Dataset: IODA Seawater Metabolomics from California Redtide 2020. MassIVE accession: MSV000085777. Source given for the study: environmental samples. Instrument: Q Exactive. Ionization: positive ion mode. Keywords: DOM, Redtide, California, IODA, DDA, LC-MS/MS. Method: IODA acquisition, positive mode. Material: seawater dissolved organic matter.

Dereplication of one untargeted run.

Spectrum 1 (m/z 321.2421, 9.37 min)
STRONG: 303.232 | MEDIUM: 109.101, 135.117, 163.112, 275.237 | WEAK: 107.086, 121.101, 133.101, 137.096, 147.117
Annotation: C20H33O3+; most likely C20H32O3 as [M+H]+. No structure assigned.
Candidates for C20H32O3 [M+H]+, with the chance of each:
- 12,15-Epoxy-13,14-dimethyloctadeca-12,14,16-trienoic acid, CC=Cc1oc(CCCCCCCCCCC(=O)O)c(C)c1C 0.37
- 6-Oxocativic acid, CC1=CC(=O)C2C(C)(C)CCCC2(C)C1CCC(C)CC(=O)O 0.06
- none of these 0.57
Peaks:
- 107.086 C8H11+
- 109.101 C8H13+
- 135.117 C10H15+
- 137.096 C9H13O+
- 147.117 C11H15+
- 163.112 C11H15O+
- 275.237 C19H31O+ (CH2O2 lost)
- 303.232 C20H31O2+ (H2O lost)

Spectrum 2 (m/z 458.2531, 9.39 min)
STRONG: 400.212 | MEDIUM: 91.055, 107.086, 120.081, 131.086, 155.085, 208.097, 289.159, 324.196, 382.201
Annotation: The ion is C26H36NO6+.
Peaks:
- 91.055 C7H7+
- 107.086 C8H11+
- 120.081 C8H10N+
- 155.085 C12H11+
- 208.097 C11H14NO3+
- 324.196 C21H26NO2+
- 382.201 C23H28NO4+ (C3H8O2 lost)
- 400.212 C23H30NO5+ (C3H6O lost)

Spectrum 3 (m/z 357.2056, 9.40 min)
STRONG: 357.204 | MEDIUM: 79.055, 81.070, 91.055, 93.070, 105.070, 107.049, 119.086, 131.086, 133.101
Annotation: The ion is C22H29O4+.
Peaks:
- 79.055 C6H7+
- 81.070 C6H9+
- 91.055 C7H7+
- 93.070 C7H9+
- 105.070 C8H9+
- 107.049 C7H7O+
- 119.086 C9H11+
- 357.204 C22H29O4+ precursor

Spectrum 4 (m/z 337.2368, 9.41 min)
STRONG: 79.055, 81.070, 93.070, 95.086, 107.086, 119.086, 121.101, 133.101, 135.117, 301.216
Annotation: The ion is C20H33O4+.
Peaks:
- 79.055 C6H7+
- 81.070 C6H9+
- 93.070 C7H9+
- 95.086 C7H11+
- 107.086 C8H11+
- 119.086 C9H11+
- 135.117 C10H15+
- 301.216 C20H29O2+ (2 H2O lost)

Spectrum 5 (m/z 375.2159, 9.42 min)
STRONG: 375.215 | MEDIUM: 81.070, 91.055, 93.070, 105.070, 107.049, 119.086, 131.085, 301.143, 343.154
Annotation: Level 3: related to the [M+H]+ ion of Bufarenogin, CC12CCC(O)CC1CCC1C2C(=O)C(O)C2(C)C(c3ccc(=O)oc3)CCC12O, with -C2H2O (-42.0106 Da). Likely C22H30O5, observed as [M+H]+. The formula is firmer than the structure.
Peaks:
- 81.070 C6H9+
- 91.055 C7H7+
- 93.070 C7H9+
- 105.070 C8H9+
- 107.049 C7H7O+
- 119.086 C9H11+
- 375.215 C22H31O5+ precursor

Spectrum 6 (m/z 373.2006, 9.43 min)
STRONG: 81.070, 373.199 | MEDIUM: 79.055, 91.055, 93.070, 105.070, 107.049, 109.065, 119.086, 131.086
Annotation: The ion is C22H29O5+.
Peaks:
- 79.055 C6H7+
- 81.070 C6H9+
- 91.055 C7H7+
- 93.070 C7H9+
- 105.070 C8H9+
- 107.049 C7H7O+
- 109.065 C7H9O+
- 119.086 C9H11+
- 373.199 C22H29O5+ precursor

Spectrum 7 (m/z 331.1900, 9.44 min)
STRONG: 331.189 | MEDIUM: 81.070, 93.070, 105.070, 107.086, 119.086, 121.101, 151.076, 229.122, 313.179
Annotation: The ion is C20H27O4+.
Peaks:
- 81.070 C6H9+
- 93.070 C7H9+
- 105.070 C8H9+
- 107.086 C8H11+
- 119.086 C9H11+
- 151.076 C9H11O2+
- 229.122 C15H17O2+
- 313.179 C20H25O3+ (H2O lost)
- 331.189 C20H27O4+ precursor

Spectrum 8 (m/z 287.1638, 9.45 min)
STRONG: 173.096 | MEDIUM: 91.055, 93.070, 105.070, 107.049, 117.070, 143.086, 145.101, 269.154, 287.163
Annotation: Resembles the [M+H]+ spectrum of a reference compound (CCCCC=CC=CC1=C(C=CCCCCC(=O)O)CCC1=O, m/z 317.2111); the precursor differs by -C2H6. Ion C18H23O3+, neutral C18H22O3. Treat the relationship as a lead only.
Peaks:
- 91.055 C7H7+
- 93.070 C7H9+
- 105.070 C8H9+
- 107.049 C7H7O+
- 117.070 C9H9+
- 143.086 C11H11+
- 173.096 C12H13O+
- 269.154 C18H21O2+ (H2O lost)
- 287.163 C18H23O3+ precursor

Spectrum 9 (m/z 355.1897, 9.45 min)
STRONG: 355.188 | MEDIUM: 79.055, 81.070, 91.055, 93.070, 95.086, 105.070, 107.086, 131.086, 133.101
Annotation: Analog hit: Canrenoic acid | CC12CCC(=O)C=C1C=CC1C2CCC2(C)C1CCC2(O)CCC(=O)O | [M+H]+ | delta -4.0313 | -H4. Ion C22H27O4+, neutral C22H26O4. The formula is firmer than the structure.
Peaks:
- 79.055 C6H7+
- 81.070 C6H9+
- 91.055 C7H7+
- 93.070 C7H9+
- 95.086 C7H11+
- 105.070 C8H9+
- 107.086 C8H11+
- 355.188 C22H27O4+ precursor

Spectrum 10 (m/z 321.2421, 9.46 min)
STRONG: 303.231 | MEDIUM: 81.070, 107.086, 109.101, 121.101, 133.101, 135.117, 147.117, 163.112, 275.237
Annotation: C20H33O3+; most likely C20H32O3 as [M+H]+. No structure assigned.
Candidates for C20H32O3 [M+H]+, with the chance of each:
- 12,15-Epoxy-13,14-dimethyloctadeca-12,14,16-trienoic acid, CC=Cc1oc(CCCCCCCCCCC(=O)O)c(C)c1C 0.36
- 6-Oxocativic acid, CC1=CC(=O)C2C(C)(C)CCCC2(C)C1CCC(C)CC(=O)O 0.06
- none of these 0.58
Peaks:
- 81.070 C6H9+
- 107.086 C8H11+
- 109.101 C8H13+
- 135.117 C10H15+
- 147.117 C11H15+
- 163.112 C11H15O+
- 275.237 C19H31O+ (CH2O2 lost)
- 303.231 C20H31O2+ (H2O lost)

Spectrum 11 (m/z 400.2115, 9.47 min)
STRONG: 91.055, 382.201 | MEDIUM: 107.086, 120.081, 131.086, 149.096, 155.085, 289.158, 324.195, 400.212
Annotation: The ion is C23H30NO5+.
Peaks:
- 91.055 C7H7+
- 107.086 C8H11+
- 120.081 C8H10N+
- 149.096 C10H13O+
- 155.085 C12H11+
- 289.158 C21H21O+
- 324.195 C21H26NO2+ (C2H4O3 lost)
- 382.201 C23H28NO4+ (H2O lost)
- 400.212 C23H30NO5+ precursor

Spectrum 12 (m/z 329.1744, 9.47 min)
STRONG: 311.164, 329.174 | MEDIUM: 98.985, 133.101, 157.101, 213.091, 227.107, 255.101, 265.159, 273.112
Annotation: The ion is C20H25O4+.
Peaks:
- 157.101 C12H13+
- 213.091 C14H13O2+
- 227.107 C15H15O2+
- 255.101 C16H15O3+ (C4H10O lost)
- 265.159 C19H21O+ (CH2O2 + H2O lost)
- 273.112 C16H17O4+ (C4H8 lost)
- 311.164 C20H23O3+ (H2O lost)
- 329.174 C20H25O4+ precursor

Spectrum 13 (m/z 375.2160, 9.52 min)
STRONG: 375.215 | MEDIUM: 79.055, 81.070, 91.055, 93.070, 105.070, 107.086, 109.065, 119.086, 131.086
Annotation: The ion is C22H31O5+.
Peaks:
- 79.055 C6H7+
- 81.070 C6H9+
- 91.055 C7H7+
- 93.070 C7H9+
- 105.070 C8H9+
- 107.086 C8H11+
- 109.065 C7H9O+
- 119.086 C9H11+
- 375.215 C22H31O5+ precursor

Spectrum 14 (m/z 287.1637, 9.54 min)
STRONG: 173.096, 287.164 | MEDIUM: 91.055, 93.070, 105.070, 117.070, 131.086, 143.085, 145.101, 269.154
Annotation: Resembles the [M+H-H2O]+ spectrum of 7-hydroxy-1,4a-dimethyl-9-oxo-7-propan-2-yl-2,3,4,4b,5,6,10,10a-octahydrophenanthrene-1-carboxylic acid (CC(C)C1(O)C=C2C(=O)CC3C(C)(C(=O)O)CCCC3(C)C2CC1, m/z 317.2111); the precursor differs by -C2H6. That gives C18H23O3+. Treat the relationship as a lead only.
Peaks:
- 91.055 C7H7+
- 93.070 C7H9+
- 105.070 C8H9+
- 117.070 C9H9+
- 143.085 C11H11+
- 173.096 C12H13O+
- 269.154 C18H21O2+ (H2O lost)
- 287.164 C18H23O3+ precursor

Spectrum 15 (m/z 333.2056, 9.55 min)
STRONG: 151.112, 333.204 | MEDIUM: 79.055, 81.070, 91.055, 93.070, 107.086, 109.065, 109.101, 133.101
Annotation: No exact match. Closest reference: FA 18:4+1O, CCC=CCC1C(=O)C=CC1CCCCCCCC(=O)O ([M+H-H2O]+ 275.2006), shifted by +58.0055 (+C2H2O2). Ion formula C20H29O4+. The scaffold is a hypothesis.
Peaks:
- 79.055 C6H7+
- 81.070 C6H9+
- 91.055 C7H7+
- 93.070 C7H9+
- 107.086 C8H11+
- 109.065 C7H9O+
- 109.101 C8H13+
- 151.112 C10H15O+
- 333.204 C20H29O4+ precursor

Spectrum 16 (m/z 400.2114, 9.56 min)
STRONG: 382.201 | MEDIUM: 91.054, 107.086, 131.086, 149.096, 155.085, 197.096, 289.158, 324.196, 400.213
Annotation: The ion is C23H30NO5+.
Peaks:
- 91.054 C7H7+
- 107.086 C8H11+
- 149.096 C10H13O+
- 155.085 C12H11+
- 197.096 C14H13O+
- 289.158 C21H21O+
- 324.196 C21H26NO2+ (C2H4O3 lost)
- 382.201 C23H28NO4+ (H2O lost)
- 400.213 C23H30NO5+ precursor

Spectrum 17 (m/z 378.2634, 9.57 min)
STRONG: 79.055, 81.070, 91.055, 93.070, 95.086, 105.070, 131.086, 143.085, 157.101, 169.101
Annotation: C22H36NO4+; most likely C22H32O4 as [M+NH4]+. No structure assigned.
Candidates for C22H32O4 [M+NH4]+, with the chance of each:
- Iloprost, CC#CCC(C)C(O)C=CC1C(O)CC2CC(=CCCCC(=O)O)CC21 0.48
- none of these 0.52
Peaks:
- 79.055 C6H7+
- 81.070 C6H9+
- 91.055 C7H7+
- 93.070 C7H9+
- 95.086 C7H11+
- 105.070 C8H9+
- 143.085 C11H11+
- 157.101 C12H13+
- 169.101 C13H13+

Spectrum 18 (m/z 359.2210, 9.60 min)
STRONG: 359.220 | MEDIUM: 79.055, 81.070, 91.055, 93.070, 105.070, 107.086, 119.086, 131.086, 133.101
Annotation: C22H31O4+; most likely C22H30O4 as [M+H]+. No structure assigned.
Candidates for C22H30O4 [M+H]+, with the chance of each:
- Canrenoic acid, CC12CCC(=O)C=C1C=CC1C2CCC2(C)C1CCC2(O)CCC(=O)O 0.24
- 13-epi-13-J4-NeuroP, CCC1C(=O)C=CC1C=CC(O)CC=CCC=CCC=CCCC(=O)O 0.04
- none of these 0.72
Peaks:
- 79.055 C6H7+
- 81.070 C6H9+
- 91.055 C7H7+
- 93.070 C7H9+
- 105.070 C8H9+
- 107.086 C8H11+
- 119.086 C9H11+
- 359.220 C22H31O4+ precursor

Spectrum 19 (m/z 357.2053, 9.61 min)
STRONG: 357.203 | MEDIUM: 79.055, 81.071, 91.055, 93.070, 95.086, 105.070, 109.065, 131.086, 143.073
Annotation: No annotation.

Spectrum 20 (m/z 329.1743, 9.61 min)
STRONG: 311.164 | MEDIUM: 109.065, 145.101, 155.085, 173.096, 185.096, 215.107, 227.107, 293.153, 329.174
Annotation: The ion is C20H25O4+.
Peaks:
- 109.065 C7H9O+
- 155.085 C12H11+
- 173.096 C12H13O+
- 185.096 C13H13O+
- 215.107 C14H15O2+
- 227.107 C15H15O2+
- 293.153 C20H21O2+ (2 H2O lost)
- 311.164 C20H23O3+ (H2O lost)
- 329.174 C20H25O4+ precursor

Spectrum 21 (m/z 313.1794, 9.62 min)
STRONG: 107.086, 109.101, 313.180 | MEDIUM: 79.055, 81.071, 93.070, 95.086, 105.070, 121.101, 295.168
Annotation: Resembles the [M+H]+ spectrum of 7-ethenyl-1,4a,7-trimethyl-6-oxo-2,3,4,8,8a,9,10,10a-octahydrophenanthrene-1-carboxylic acid (C=CC1(C)CC2=C(CC1=O)C1(C)CCCC(C)(C(=O)O)C1CC2, m/z 317.2111); the precursor differs by -H4. So [M+H]+ of C20H24O3. The link is tentative.
Peaks:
- 79.055 C6H7+
- 81.071 C6H9+
- 93.070 C7H9+
- 95.086 C7H11+
- 105.070 C8H9+
- 107.086 C8H11+
- 109.101 C8H13+
- 313.180 C20H25O3+ precursor

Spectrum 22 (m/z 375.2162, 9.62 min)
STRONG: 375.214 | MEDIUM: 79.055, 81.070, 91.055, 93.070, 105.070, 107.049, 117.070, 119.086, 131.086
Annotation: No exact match. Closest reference: Bufarenogin, CC12CCC(O)CC1CCC1C2C(=O)C(O)C2(C)C(c3ccc(=O)oc3)CCC12O ([M+H]+ 417.2272), shifted by -42.0106 (-C2H2O). Likely C22H30O5, observed as [M+H]+. The link is tentative.
Peaks:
- 79.055 C6H7+
- 81.070 C6H9+
- 91.055 C7H7+
- 93.070 C7H9+
- 105.070 C8H9+
- 107.049 C7H7O+
- 117.070 C9H9+
- 119.086 C9H11+
- 375.214 C22H31O5+ precursor

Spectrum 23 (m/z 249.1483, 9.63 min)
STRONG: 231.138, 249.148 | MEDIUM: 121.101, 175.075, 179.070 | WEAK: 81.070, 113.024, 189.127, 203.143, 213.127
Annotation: C15H21O3+; most likely C15H20O3 as [M+H]+. No structure assigned.
Peaks:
- 81.070 C6H9+
- 113.024 C5H5O3+
- 175.075 C11H11O2+ (C4H10O lost)
- 179.070 C10H11O3+ (C5H10 lost)
- 189.127 C13H17O+ (C2H4O2 lost)
- 203.143 C14H19O+ (CH2O2 lost)
- 213.127 C15H17O+ (2 H2O lost)
- 231.138 C15H19O2+ (H2O lost)
- 249.148 C15H21O3+ precursor

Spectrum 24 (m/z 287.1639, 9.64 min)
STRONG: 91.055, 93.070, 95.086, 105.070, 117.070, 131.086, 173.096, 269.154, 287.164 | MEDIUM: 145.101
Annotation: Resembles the [M+H]+ spectrum of 7-Keto-dehydroepiandrosterone (CC12CCC3C(C(=O)C=C4CC(O)CCC43C)C1CCC2=O, m/z 303.1955); the precursor differs by -CH4. Formula C18H22O3, [M+H]+. The formula is firmer than the structure.
Peaks:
- 91.055 C7H7+
- 93.070 C7H9+
- 95.086 C7H11+
- 105.070 C8H9+
- 117.070 C9H9+
- 269.154 C18H21O2+ (H2O lost)
- 287.164 C18H23O3+ precursor

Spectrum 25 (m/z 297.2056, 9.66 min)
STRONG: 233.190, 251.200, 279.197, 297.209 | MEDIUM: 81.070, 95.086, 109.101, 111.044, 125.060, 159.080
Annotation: Unknown.

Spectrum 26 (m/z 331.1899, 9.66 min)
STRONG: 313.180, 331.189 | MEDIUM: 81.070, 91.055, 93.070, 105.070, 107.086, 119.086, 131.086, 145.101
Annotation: The ion is C20H27O4+.
Peaks:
- 81.070 C6H9+
- 91.055 C7H7+
- 93.070 C7H9+
- 105.070 C8H9+
- 107.086 C8H11+
- 119.086 C9H11+
- 313.180 C20H25O3+ (H2O lost)
- 331.189 C20H27O4+ precursor

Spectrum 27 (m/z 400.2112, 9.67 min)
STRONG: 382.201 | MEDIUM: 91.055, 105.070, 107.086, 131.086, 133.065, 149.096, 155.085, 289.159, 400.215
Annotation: The ion is C23H30NO5+.
Peaks:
- 91.055 C7H7+
- 105.070 C8H9+
- 107.086 C8H11+
- 133.065 C9H9O+
- 149.096 C10H13O+
- 155.085 C12H11+
- 289.159 C21H21O+
- 382.201 C23H28NO4+ (H2O lost)
- 400.215 C23H30NO5+ precursor

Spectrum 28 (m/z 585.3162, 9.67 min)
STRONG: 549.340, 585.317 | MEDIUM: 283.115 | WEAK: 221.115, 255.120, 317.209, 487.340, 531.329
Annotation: No annotation.

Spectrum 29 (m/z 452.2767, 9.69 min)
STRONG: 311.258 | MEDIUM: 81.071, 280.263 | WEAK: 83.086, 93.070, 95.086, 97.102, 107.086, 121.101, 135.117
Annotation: [M+H]+ of LPE 16:1, C21H42NO7P (rule-based lipid annotation).
Peaks:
- 81.071 C6H9+
- 83.086 C6H11+
- 93.070 C7H9+
- 95.086 C7H11+
- 97.102 C7H13+
- 107.086 C8H11+
- 135.117 C10H15+
- 280.263 C18H34NO+
- 311.258 C19H35O3+

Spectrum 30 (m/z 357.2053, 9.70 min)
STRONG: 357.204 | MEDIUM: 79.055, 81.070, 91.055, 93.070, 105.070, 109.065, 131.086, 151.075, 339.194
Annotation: Not annotated.

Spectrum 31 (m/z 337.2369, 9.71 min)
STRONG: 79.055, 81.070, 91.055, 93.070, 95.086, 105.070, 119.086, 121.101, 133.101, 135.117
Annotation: The ion is C20H33O4+.
Peaks:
- 79.055 C6H7+
- 81.070 C6H9+
- 91.055 C7H7+
- 93.070 C7H9+
- 95.086 C7H11+
- 105.070 C8H9+
- 119.086 C9H11+
- 135.117 C10H15+

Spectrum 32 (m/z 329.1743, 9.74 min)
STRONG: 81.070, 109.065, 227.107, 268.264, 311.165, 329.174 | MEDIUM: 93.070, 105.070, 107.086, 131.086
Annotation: The ion is C20H25O4+.
Peaks:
- 81.070 C6H9+
- 93.070 C7H9+
- 105.070 C8H9+
- 107.086 C8H11+
- 109.065 C7H9O+
- 227.107 C15H15O2+
- 311.165 C20H23O3+ (H2O lost)
- 329.174 C20H25O4+ precursor

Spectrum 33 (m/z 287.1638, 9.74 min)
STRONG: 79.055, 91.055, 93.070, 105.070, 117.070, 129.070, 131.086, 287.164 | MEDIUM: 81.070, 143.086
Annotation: Level 3: related to the [M+H]+ ion of 4-Androsten-11beta-ol-3,17-dione, CC12CC(O)C3C(CCC4=CC(=O)CCC43C)C1CCC2=O, with -CH4 (-16.0313 Da). So [M+H]+ of C18H22O3. The formula is firmer than the structure.
Peaks:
- 79.055 C6H7+
- 81.070 C6H9+
- 91.055 C7H7+
- 93.070 C7H9+
- 105.070 C8H9+
- 117.070 C9H9+
- 129.070 C10H9+
- 143.086 C11H11+
- 287.164 C18H23O3+ precursor

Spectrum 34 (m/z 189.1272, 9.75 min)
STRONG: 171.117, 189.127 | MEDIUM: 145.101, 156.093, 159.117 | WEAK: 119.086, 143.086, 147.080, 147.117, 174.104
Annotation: The ion is C13H17O+.
Peaks:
- 119.086 C9H11+ (C4H6O lost)
- 143.086 C11H11+ (C2H6O lost)
- 147.080 C10H11O+ (C3H6 lost)
- 147.117 C11H15+ (C2H2O lost)
- 156.093 C12H12+•
- 159.117 C12H15+ (CH2O lost)
- 171.117 C13H15+ (H2O lost)
- 189.127 C13H17O+ precursor

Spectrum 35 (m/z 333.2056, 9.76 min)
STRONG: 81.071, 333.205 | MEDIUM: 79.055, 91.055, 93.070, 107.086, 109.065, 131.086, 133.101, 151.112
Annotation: The ion is C20H29O4+.
Peaks:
- 79.055 C6H7+
- 81.071 C6H9+
- 91.055 C7H7+
- 93.070 C7H9+
- 107.086 C8H11+
- 109.065 C7H9O+
- 151.112 C10H15O+
- 333.205 C20H29O4+ precursor

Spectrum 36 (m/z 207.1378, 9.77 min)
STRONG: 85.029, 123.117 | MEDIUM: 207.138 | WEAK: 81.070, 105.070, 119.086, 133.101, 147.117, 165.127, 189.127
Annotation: The ion is C13H19O2+.
Peaks:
- 81.070 C6H9+
- 85.029 C4H5O2+
- 105.070 C8H9+
- 119.086 C9H11+ (C4H8O2 lost)
- 123.117 C9H15+ (C4H4O2 lost)
- 147.117 C11H15+ (C2H4O2 lost)
- 189.127 C13H17O+ (H2O lost)
- 207.138 C13H19O2+ precursor

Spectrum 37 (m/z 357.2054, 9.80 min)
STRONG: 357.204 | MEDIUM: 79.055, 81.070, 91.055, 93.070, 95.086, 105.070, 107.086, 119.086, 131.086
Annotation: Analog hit: Canrenoic acid | CC12CCC(=O)C=C1C=CC1C2CCC2(C)C1CCC2(O)CCC(=O)O | [M+H]+ | delta -2.0157 | -H2. So [M+H]+ of C22H28O4. Suggests two fewer hydrogens (one more ring or double bond). Treat the relationship as a lead only.
Peaks:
- 79.055 C6H7+
- 81.070 C6H9+
- 91.055 C7H7+
- 93.070 C7H9+
- 95.086 C7H11+
- 105.070 C8H9+
- 107.086 C8H11+
- 119.086 C9H11+
- 357.204 C22H29O4+ precursor

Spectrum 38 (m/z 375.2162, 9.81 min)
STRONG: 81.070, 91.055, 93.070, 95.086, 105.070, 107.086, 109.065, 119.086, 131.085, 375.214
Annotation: Not annotated.
